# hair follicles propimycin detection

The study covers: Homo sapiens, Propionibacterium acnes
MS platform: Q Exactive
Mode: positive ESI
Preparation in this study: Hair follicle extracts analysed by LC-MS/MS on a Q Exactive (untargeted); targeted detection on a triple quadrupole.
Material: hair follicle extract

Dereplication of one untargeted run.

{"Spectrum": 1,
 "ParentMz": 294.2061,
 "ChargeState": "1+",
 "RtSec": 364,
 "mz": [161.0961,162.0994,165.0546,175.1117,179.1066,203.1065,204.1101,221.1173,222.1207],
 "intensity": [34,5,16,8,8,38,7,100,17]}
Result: Assigned ions: 221.1173 C13H17O3+, 161.0961 C11H13O+. The ion is C17H28NO3+.

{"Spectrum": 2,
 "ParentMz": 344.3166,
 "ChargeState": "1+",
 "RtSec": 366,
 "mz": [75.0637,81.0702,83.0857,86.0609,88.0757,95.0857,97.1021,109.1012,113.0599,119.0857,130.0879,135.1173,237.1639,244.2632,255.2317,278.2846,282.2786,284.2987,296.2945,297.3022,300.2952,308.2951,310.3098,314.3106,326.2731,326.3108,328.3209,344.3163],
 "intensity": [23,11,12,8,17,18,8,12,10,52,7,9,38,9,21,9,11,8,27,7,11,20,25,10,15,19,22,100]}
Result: The ion is C20H42NO3+.

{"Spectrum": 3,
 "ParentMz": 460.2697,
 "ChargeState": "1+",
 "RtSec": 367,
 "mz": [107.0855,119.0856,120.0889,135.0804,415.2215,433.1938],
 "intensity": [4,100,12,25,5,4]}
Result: Unknown.

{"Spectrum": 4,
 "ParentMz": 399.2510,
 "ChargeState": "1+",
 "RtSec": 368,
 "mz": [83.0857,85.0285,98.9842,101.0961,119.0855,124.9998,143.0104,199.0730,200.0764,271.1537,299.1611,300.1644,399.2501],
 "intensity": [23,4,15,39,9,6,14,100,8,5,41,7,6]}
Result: Assigned ions: 299.1611 C12H28O6P+, 199.0730 C6H16O5P+, 101.0961 C6H13O+, 83.0857 C6H11+. Level 3: C18H39O7P | [M+H]+ | Tri(butoxyethyl)phosphate or isomer | CCCCOCCOP(=O)(OCCOCCCC)OCCOCCCC

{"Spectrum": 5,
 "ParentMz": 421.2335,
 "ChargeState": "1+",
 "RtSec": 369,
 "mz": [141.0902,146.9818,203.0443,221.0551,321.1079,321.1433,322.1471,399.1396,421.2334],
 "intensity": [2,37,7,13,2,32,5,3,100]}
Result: Ion C18H39NaO7P+, likely [M+Na]+ of C18H39O7P; structure open. Class: Organic phosphoric acids and derivatives.
Candidates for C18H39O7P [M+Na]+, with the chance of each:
- Tri(butoxyethyl)phosphate, CCCCOCCOP(=O)(OCCOCCCC)OCCOCCCC, p=0.17
- other, p=0.83

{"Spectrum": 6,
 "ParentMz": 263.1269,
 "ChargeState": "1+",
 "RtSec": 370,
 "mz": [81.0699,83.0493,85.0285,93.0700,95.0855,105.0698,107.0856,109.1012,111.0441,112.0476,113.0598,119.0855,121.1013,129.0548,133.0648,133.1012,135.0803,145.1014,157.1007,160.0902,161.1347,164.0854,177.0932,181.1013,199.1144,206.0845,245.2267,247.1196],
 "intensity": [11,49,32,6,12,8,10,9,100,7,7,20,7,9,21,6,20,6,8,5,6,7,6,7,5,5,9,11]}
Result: The ion is C15H19O4+.

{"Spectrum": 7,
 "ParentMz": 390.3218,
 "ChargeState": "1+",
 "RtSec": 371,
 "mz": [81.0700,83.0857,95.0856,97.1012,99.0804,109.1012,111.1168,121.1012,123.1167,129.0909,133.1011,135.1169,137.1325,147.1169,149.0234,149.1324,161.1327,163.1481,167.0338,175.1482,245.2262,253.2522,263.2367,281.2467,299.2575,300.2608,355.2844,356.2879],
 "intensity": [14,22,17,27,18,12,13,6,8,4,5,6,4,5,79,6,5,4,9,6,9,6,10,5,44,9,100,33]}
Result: Ion C21H44NO5+, likely [M+NH4]+ of C21H40O5; structure open.

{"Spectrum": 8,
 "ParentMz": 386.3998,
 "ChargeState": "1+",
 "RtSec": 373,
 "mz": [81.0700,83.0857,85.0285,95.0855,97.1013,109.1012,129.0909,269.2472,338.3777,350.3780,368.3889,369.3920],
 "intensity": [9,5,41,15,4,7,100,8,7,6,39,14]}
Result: Ion C24H52NO2+, likely [M+H]+ of C24H51NO2; structure open.

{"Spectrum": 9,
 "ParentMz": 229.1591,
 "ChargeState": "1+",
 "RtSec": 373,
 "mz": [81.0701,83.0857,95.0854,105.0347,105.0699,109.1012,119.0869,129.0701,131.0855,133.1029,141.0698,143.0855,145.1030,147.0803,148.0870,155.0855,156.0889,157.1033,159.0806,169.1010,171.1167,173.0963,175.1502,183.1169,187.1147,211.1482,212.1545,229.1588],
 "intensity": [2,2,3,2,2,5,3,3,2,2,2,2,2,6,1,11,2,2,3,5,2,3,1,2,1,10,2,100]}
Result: The ion is C16H21O+.

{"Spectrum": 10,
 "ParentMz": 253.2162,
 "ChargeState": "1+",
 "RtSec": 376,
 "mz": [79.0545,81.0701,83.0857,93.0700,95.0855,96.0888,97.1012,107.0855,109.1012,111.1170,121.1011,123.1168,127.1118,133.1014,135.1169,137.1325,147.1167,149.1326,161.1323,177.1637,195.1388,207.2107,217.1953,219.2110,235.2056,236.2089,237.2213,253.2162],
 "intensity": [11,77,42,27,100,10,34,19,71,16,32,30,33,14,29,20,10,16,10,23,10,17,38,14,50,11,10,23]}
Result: The ion is C16H29O2+. Class: Fatty Acyls.

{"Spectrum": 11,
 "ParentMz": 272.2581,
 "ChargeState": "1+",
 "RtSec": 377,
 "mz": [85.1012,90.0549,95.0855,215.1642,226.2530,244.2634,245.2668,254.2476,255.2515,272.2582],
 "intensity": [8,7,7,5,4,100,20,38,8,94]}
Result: Peaks explained: 254.2476 C16H32NO+, 244.2634 C15H34NO+, 226.2530 C15H32N+, 95.0855 C7H11+, 90.0549 C3H8NO2+, 85.1012 C6H13+. The ion is C16H34NO2+.

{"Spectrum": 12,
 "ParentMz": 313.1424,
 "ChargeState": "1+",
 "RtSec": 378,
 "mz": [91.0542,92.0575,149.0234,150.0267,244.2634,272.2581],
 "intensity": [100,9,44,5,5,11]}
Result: Peaks explained: 149.0234 C8H5O3+, 91.0542 C7H7+. Benzyl butyl phthalate, CCCCOC(=O)c1ccccc1C(=O)OCc1ccccc1 or a close isomer (C19H20O4, [M+H]+).
Candidates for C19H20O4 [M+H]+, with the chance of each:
- Benzyl butyl phthalate, CCCCOC(=O)c1ccccc1C(=O)OCc1ccccc1, p=0.92
- other, p=0.08
